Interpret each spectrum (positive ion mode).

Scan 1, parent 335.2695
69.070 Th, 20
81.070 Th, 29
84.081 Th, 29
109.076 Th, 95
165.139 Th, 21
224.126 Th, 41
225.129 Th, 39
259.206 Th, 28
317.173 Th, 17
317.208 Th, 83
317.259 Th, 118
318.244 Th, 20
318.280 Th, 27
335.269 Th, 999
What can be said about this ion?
Ion formula C20H35N2O2+; adduct and structure open. Observed at 295 s.
Fragment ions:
  69.070 C5H9+
  81.070 C6H9+
  84.081 C5H10N+
  109.076 C6H9N2+
  165.139 C10H17N2+
  259.206 C18H27O+
  317.259 C20H33N2O+
  335.269 C20H35N2O2+ precursor

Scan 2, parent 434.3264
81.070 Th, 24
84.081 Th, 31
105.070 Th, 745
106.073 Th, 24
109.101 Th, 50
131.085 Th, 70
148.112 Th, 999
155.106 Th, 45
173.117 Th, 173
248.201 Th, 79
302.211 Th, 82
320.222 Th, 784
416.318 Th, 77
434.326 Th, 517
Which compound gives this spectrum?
Ion formula C26H44NO4+; adduct and structure open. Observed at 295 s.
Fragment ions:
  105.070 C8H9+
  109.101 C8H13+
  131.085 C10H11+
  148.112 C10H14N+
  155.106 C9H15O2+
  173.117 C9H17O3+
  248.201 C16H26NO+
  302.211 C19H28NO2+
  320.222 C19H30NO3+
  434.326 C26H44NO4+ precursor

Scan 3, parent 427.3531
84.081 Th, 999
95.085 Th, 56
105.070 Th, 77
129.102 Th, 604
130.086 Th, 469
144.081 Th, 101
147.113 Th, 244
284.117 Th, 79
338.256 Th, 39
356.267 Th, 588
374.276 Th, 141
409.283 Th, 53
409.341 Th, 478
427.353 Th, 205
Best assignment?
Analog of Lys-C16:0 (CCCCCCCCCCCCCCCC(=O)NC(CCCCN)C(=O)O); mass difference +42.0106, +C2H2O. Likely C24H46N2O4, observed as [M+H]+. The link is tentative. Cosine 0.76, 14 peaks. Observed at 298 s.
Fragment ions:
  84.081 C5H10N+
  95.085 C7H11+
  129.102 C6H13N2O+
  130.086 C6H12NO2+
  147.113 C6H15N2O2+
  409.341 C24H45N2O3+
  427.353 C24H47N2O4+ precursor

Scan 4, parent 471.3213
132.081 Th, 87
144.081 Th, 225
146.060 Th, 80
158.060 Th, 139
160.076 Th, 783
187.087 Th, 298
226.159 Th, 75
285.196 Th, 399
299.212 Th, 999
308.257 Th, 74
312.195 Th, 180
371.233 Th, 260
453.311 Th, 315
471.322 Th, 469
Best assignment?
C28H43N2O4+; most likely C28H42N2O4 as [M+H]+. No structure assigned. Observed at 298 s.
Fragment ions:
  132.081 C9H10N+
  144.081 C10H10N+
  146.060 C9H8NO+
  158.060 C10H8NO+
  160.076 C10H10NO+
  187.087 C11H11N2O+
  226.159 C16H20N+
  285.196 C18H25N2O+
  299.212 C19H27N2O+
  308.257 C19H34NO2+
  312.195 C20H26NO2+
  371.233 C22H31N2O3+
  453.311 C28H41N2O3+
  471.322 C28H43N2O4+ precursor

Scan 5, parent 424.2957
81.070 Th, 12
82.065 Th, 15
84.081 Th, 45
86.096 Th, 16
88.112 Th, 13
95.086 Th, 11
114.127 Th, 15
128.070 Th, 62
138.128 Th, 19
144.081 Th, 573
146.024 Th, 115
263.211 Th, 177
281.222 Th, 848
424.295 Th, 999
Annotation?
Ion formula C26H38N3O2+; adduct and structure open. Observed at 299 s.
Fragment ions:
  84.081 C5H10N+
  128.070 C6H10NO2+
  144.081 C10H10N+
  263.211 C16H27N2O+
  281.222 C16H29N2O2+
  424.295 C26H38N3O2+ precursor

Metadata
Source given for the study: environmental samples
Instrument: Q Exactive
Method: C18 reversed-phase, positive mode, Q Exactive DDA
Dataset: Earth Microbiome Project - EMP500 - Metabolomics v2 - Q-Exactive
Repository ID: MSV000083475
